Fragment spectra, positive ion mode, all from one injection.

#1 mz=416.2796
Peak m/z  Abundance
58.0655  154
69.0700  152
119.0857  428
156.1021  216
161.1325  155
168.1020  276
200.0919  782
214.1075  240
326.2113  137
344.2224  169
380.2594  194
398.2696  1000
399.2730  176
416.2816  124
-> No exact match. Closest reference: a known compound, CCC(C)c1c(O)c(C(=O)C2C3C(C)CC(C)CC3C=CC2C2(C)OC2C)c(O)n1C ([M+H]+ 430.2952), shifted by -14.0157 (-CH2). So [M+H]+ of C25H37NO4. Treat the relationship as a lead only. Elutes at 6.5 min.
Annotated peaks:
69.0700: C5H9+
119.0857: C9H11+
156.1021: C8H14NO2+
161.1325: C12H17+
168.1020: C9H14NO2+
200.0919: C9H14NO4+
214.1075: C10H16NO4+
326.2113: C21H28NO2+ (C4H10O2 lost)
344.2224: C21H30NO3+ (C4H8O lost)
380.2594: C25H34NO2+ (2 H2O lost)
398.2696: C25H36NO3+ (H2O lost)
416.2816: C25H38NO4+ precursor

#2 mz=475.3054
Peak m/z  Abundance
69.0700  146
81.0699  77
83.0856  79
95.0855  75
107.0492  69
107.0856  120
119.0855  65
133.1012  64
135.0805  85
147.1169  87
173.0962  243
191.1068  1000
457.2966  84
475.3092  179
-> Ion formula C28H43O6+; adduct and structure open. (p = 1.00). Elutes at 6.5 min.
Annotated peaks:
69.0700: C5H9+
81.0699: C6H9+
83.0856: C6H11+
95.0855: C7H11+
107.0492: C7H7O+
107.0856: C8H11+
119.0855: C9H11+
133.1012: C10H13+
135.0805: C9H11O+
147.1169: C11H15+
173.0962: C12H13O+
191.1068: C12H15O2+
457.2966: C28H41O5+ (H2O lost)
475.3092: C28H43O6+ precursor

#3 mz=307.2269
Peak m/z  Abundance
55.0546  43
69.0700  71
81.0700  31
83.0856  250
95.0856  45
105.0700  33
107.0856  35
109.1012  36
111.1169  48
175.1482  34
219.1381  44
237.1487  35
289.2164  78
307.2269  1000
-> Ion formula C19H31O3+; adduct and structure open. (p = 1.00). Elutes at 6.5 min.
Annotated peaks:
55.0546: C4H7+
69.0700: C5H9+
81.0700: C6H9+
83.0856: C6H11+
95.0856: C7H11+
105.0700: C8H9+
107.0856: C8H11+
109.1012: C8H13+
111.1169: C8H15+
175.1482: C13H19+
219.1381: C14H19O2+ (C5H12O lost)
237.1487: C14H21O3+ (C5H10 lost)
289.2164: C19H29O2+ (H2O lost)
307.2269: C19H31O3+ precursor

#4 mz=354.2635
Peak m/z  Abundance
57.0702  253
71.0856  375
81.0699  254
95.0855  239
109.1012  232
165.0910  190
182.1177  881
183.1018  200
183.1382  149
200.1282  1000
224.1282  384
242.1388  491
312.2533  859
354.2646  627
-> Ion formula C20H36NO4+; adduct and structure open. (p = 1.00). Elutes at 6.6 min.
Annotated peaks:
57.0702: C4H9+
71.0856: C5H11+
81.0699: C6H9+
95.0855: C7H11+
109.1012: C8H13+
165.0910: C10H13O2+
182.1177: C10H16NO2+
183.1018: C10H15O3+
183.1382: C11H19O2+
200.1282: C10H18NO3+
224.1282: C12H18NO3+
242.1388: C12H20NO4+
312.2533: C18H34NO3+ (C2H2O lost)
354.2646: C20H36NO4+ precursor

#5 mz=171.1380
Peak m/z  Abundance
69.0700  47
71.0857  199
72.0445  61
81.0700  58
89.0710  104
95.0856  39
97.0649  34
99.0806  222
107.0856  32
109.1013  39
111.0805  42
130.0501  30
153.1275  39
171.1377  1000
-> Ion C10H19O2+, likely [M+H]+ of C10H18O2; structure open. (p = 0.97). Elutes at 6.6 min.
Annotated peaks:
69.0700: C5H9+
71.0857: C5H11+
81.0700: C6H9+ (C4H10O2 lost)
95.0856: C7H11+ (C3H8O2 lost)
97.0649: C6H9O+ (C4H10O lost)
99.0806: C6H11O+ (C4H8O lost)
107.0856: C8H11+ (C2H8O2 lost)
109.1013: C8H13+ (C2H6O2 lost)
111.0805: C7H11O+ (C3H8O lost)
153.1275: C10H17O+ (H2O lost)
171.1377: C10H19O2+ precursor
Possible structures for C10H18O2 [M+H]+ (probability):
3-methylnonane-2,4-dione, CCCCCC(=O)C(C)C(C)=O (12%)
something else (88%)

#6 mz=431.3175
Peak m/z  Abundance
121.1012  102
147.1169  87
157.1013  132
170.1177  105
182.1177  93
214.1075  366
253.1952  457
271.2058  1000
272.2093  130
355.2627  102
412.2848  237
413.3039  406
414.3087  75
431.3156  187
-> Ion C27H43O4+, likely [M+H]+ of C27H42O4; structure open. Class: Steroids and steroid derivatives. (p = 0.97). Elutes at 6.6 min.
Annotated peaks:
147.1169: C11H15+
157.1013: C12H13+
253.1952: C19H25+
271.2058: C19H27O+
355.2627: C24H35O2+ (C3H8O2 lost)
413.3039: C27H41O3+ (H2O lost)
431.3156: C27H43O4+ precursor

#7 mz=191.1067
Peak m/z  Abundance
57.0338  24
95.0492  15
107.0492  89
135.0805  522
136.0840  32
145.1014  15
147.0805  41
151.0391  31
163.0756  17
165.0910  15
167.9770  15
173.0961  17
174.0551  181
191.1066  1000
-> Ion formula C12H15O2+; adduct and structure open. (p = 1.00). Elutes at 6.7 min.
Annotated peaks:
57.0338: C3H5O+
107.0492: C7H7O+ (C5H8O lost)
135.0805: C9H11O+ (C3H4O lost)
147.0805: C10H11O+ (C2H4O lost)
191.1066: C12H15O2+ precursor

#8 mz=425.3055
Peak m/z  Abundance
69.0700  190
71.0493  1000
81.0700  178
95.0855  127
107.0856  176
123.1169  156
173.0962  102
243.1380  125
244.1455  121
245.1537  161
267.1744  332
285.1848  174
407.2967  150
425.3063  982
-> Ion formula C28H41O3+; adduct and structure open. (p = 0.93). Elutes at 6.7 min.
Annotated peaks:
69.0700: C5H9+
71.0493: C4H7O+
81.0700: C6H9+
95.0855: C7H11+
107.0856: C8H11+
123.1169: C9H15+
173.0962: C12H13O+
243.1380: C16H19O2+
244.1455: C16H20O2+•
245.1537: C16H21O2+
267.1744: C19H23O+
285.1848: C19H25O2+
425.3063: C28H41O3+ precursor

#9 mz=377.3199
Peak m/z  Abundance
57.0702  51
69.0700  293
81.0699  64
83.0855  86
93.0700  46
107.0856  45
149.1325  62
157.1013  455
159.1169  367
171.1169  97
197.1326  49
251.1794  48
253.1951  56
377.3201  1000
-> Ion formula C28H41+; adduct and structure open. (p = 0.99). Elutes at 6.7 min.
Annotated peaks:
57.0702: C4H9+
69.0700: C5H9+
81.0699: C6H9+
83.0855: C6H11+
93.0700: C7H9+
107.0856: C8H11+
149.1325: C11H17+
157.1013: C12H13+
159.1169: C12H15+
171.1169: C13H15+
197.1326: C15H17+
251.1794: C19H23+
253.1951: C19H25+
377.3201: C28H41+ precursor
Possible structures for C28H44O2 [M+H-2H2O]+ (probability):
CC1=C(C=CC2=CCCC3(C)C2CCC3C(C)C=CC(C)C(C)C)CC(O)CC1O (6%)
CC(C)C(C)C=CC(C)C1CCC2C3=C(CCC21C)C1(C)CCC(O)CC1(O)C=C3 (in silico) (5%)
something else (89%)

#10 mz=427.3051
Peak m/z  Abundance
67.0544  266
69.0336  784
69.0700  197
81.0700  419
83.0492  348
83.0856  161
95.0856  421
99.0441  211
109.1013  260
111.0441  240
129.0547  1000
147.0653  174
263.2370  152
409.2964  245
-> Ion formula C24H43O6+; adduct and structure open. Class: Fatty Acyls. (p = 0.96). Elutes at 6.8 min.
Annotated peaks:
67.0544: C5H7+
69.0336: C4H5O+
69.0700: C5H9+
81.0700: C6H9+
83.0492: C5H7O+
83.0856: C6H11+
95.0856: C7H11+
99.0441: C5H7O2+
109.1013: C8H13+
111.0441: C6H7O2+
129.0547: C6H9O3+
147.0653: C6H11O4+
263.2370: C18H31O+
409.2964: C24H41O5+ (H2O lost)
Possible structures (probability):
CCCCCC=CCC=CCCCCCCCC(=O)OC(CO)C1OCC(O)C1O as [M+H]+ (9%)
CCCCCCC(O)CC=CCCCCCCCC(=O)OC(CO)C1OCC(O)C1O as [M+H-H2O]+ (4%)
something else (87%)

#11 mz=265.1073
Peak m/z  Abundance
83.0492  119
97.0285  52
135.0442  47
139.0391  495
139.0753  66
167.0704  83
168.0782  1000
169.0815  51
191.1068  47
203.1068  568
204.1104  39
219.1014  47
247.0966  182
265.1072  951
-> Ion formula C14H17O5+; adduct and structure open. (p = 1.00). Elutes at 6.8 min.
Annotated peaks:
83.0492: C5H7O+
97.0285: C5H5O2+
135.0442: C8H7O2+
139.0391: C7H7O3+
139.0753: C8H11O2+
167.0704: C9H11O3+ (C5H6O2 lost)
168.0782: C9H12O3+•
191.1068: C12H15O2+ (C2H2O3 lost)
203.1068: C13H15O2+ (CH2O3 lost)
219.1014: C13H15O3+ (CH2O2 lost)
247.0966: C14H15O4+ (H2O lost)
265.1072: C14H17O5+ precursor

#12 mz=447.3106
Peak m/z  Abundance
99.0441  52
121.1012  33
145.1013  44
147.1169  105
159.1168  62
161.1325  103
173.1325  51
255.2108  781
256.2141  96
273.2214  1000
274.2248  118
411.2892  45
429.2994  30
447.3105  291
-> Ion formula C27H43O5+; adduct and structure open. Class: Steroids and steroid derivatives. (p = 1.00). Elutes at 6.8 min.
Annotated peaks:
99.0441: C5H7O2+
145.1013: C11H13+
147.1169: C11H15+
159.1168: C12H15+
161.1325: C12H17+
173.1325: C13H17+
255.2108: C19H27+
273.2214: C19H29O+
411.2892: C27H39O3+ (2 H2O lost)
447.3105: C27H43O5+ precursor

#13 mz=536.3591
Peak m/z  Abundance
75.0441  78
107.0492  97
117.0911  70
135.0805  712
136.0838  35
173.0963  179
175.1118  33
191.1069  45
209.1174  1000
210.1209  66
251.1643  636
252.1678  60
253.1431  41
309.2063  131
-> Ion C30H50NO7+, likely [M+NH4]+ of C30H46O7; structure open. Class: Benzene and substituted derivatives. (p = 0.96). Elutes at 6.8 min.
Annotated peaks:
75.0441: C3H7O2+
107.0492: C7H7O+
117.0911: C6H13O2+
135.0805: C9H11O+
173.0963: C12H13O+
191.1069: C12H15O2+
209.1174: C12H17O3+
251.1643: C15H23O3+
253.1431: C14H21O4+
309.2063: C18H29O4+

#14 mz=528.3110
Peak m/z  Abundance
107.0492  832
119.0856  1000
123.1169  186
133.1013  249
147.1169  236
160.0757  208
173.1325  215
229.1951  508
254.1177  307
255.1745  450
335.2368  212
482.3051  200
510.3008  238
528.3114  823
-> Ion formula C34H42NO4+; adduct and structure open. (p = 0.99). Elutes at 6.8 min.
Annotated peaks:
107.0492: C7H7O+
119.0856: C9H11+
123.1169: C9H15+
133.1013: C10H13+
147.1169: C11H15+
160.0757: C10H10NO+
173.1325: C13H17+
229.1951: C17H25+
254.1177: C16H16NO2+
255.1745: C18H23O+
335.2368: C24H31O+
482.3051: C33H40NO2+ (CH2O2 lost)
510.3008: C34H40NO3+ (H2O lost)
528.3114: C34H42NO4+ precursor
Possible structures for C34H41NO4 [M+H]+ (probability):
CC1=CC2(C)C3C(=O)C45C(=O)NC(O)(Cc6ccc(cc6)OC6C7C(C)CC(C)CC7C1C63)C4CC=C(C)C25 (8%)
Phomapyrrolidone B, CC1=CC2(C)C(=C(C)C3C4CC(C)CC(C)C4C4Oc5ccc(cc5)CC5C(O)=NC(=O)C5C(=O)C2C43)C1C (6%)
CC1=CC2(C)C(=C(C)C3C4CC(C)CC(C)C4C4Oc5ccc(cc5)CC5(O)C=C(C(=O)C2C43)C(O)=N5)C1C (5%)
something else (81%)

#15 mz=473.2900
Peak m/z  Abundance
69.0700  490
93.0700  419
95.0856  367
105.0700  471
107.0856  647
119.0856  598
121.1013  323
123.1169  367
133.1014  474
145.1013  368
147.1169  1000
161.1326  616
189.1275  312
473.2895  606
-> Ion formula C28H41O6+; adduct and structure open. (p = 0.96). Elutes at 6.8 min.
Annotated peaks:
69.0700: C5H9+
93.0700: C7H9+
95.0856: C7H11+
105.0700: C8H9+
107.0856: C8H11+
119.0856: C9H11+
123.1169: C9H15+
133.1014: C10H13+
145.1013: C11H13+
147.1169: C11H15+
161.1326: C12H17+
189.1275: C13H17O+
473.2895: C28H41O6+ precursor

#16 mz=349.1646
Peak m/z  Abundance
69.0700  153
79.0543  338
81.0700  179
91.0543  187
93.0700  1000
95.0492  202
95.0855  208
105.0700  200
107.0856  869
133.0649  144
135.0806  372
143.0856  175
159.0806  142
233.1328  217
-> Ion C19H25O6+, likely [M+H]+ of C19H24O6; structure open. (p = 0.84). Elutes at 6.9 min.
Annotated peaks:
69.0700: C5H9+
79.0543: C6H7+
81.0700: C6H9+
91.0543: C7H7+
93.0700: C7H9+
95.0492: C6H7O+
95.0855: C7H11+
105.0700: C8H9+
107.0856: C8H11+
133.0649: C9H9O+
135.0806: C9H11O+
143.0856: C11H11+
159.0806: C11H11O+
233.1328: C18H17+
Possible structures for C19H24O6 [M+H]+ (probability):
Abyssomicin I, CC1CCC(=O)C2=C3OC4(C)C(C)CC3(OC2=O)C(C=CC1O)C4O (8%)
C=C(C)C1CC=C2C(=O)OC(CC3(C)CC(=O)C(CC(=O)C1)O3)C2O (8%)
C=C(C)C1CCC23OC2C(CC2(C)CC(=O)C(CC(=O)C1)O2)OC3=O (5%)
Abybetaomicin H, CC1CC(C)C(=O)C2=C3OC4C(C)CC3(OC2=O)C(CCC1=O)C4O (3%)
something else (76%)

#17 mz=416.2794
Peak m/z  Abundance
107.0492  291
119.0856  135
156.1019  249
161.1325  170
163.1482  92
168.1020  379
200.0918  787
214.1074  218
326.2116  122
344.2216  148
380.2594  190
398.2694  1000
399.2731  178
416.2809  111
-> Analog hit: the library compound | CCC(C)c1c(O)c(C(=O)C2C3C(C)CC(C)CC3C=CC2C2(C)OC2C)c(O)n1C | [M+H]+ | delta -14.0157 | -CH2. Likely C25H37NO4, observed as [M+H]+. Most simply one CH2 fewer (demethylated form or lower homolog), position undetermined. The scaffold is a hypothesis. Elutes at 6.9 min.
Annotated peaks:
119.0856: C9H11+
156.1019: C8H14NO2+
161.1325: C12H17+
163.1482: C12H19+
168.1020: C9H14NO2+
200.0918: C9H14NO4+
214.1074: C10H16NO4+
326.2116: C21H28NO2+ (C4H10O2 lost)
344.2216: C21H30NO3+ (C4H8O lost)
380.2594: C25H34NO2+ (2 H2O lost)
398.2694: C25H36NO3+ (H2O lost)
416.2809: C25H38NO4+ precursor

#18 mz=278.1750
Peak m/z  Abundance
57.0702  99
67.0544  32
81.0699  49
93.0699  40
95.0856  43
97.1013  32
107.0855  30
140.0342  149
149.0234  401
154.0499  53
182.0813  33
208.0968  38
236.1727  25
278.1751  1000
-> Ion C16H24NO3+, likely [M+H]+ of C16H23NO3; structure open. (p = 0.98). Elutes at 6.9 min.
Annotated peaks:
57.0702: C4H9+
67.0544: C5H7+
81.0699: C6H9+
93.0699: C7H9+
95.0856: C7H11+
97.1013: C7H13+
107.0855: C8H11+
140.0342: C6H6NO3+
149.0234: C8H5O3+
154.0499: C7H8NO3+
182.0813: C9H12NO3+ (C7H12 lost)
208.0968: C11H14NO3+ (C5H10 lost)
278.1751: C16H24NO3+ precursor

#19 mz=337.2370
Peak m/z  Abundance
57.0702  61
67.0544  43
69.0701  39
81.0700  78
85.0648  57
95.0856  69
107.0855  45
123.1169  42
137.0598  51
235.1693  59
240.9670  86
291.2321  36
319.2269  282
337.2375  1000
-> Ion formula C20H33O4+; adduct and structure open. (p = 0.99). Elutes at 7.0 min.
Annotated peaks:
57.0702: C4H9+
67.0544: C5H7+
69.0701: C5H9+
81.0700: C6H9+
85.0648: C5H9O+
95.0856: C7H11+
107.0855: C8H11+
123.1169: C9H15+
137.0598: C8H9O2+
235.1693: C15H23O2+
291.2321: C19H31O2+ (CH2O2 lost)
319.2269: C20H31O3+ (H2O lost)
337.2375: C20H33O4+ precursor

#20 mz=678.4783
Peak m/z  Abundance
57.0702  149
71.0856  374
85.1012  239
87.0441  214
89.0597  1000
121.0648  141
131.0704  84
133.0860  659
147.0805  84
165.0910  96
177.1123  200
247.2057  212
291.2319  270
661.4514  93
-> Ion formula C35H68NO11+; adduct and structure open. Class: Phenol ethers. (p = 0.99). Elutes at 7.0 min.
Annotated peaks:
57.0702: C4H9+
71.0856: C5H11+
85.1012: C6H13+
87.0441: C4H7O2+
89.0597: C4H9O2+
121.0648: C8H9O+
131.0704: C6H11O3+
133.0860: C6H13O3+
147.0805: C10H11O+
165.0910: C10H13O2+
177.1123: C8H17O4+
247.2057: C17H27O+
291.2319: C19H31O2+
661.4514: C35H65O11+ (NH3 lost)

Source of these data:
Source: Alternaria
Acquired on: Q Exactive
Method: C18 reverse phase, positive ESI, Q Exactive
Time: 3 weeks
Material: fungal culture extract
Extract: ethyl acetate
Data set: Chemical and Genetic Fungal Diversity
Repository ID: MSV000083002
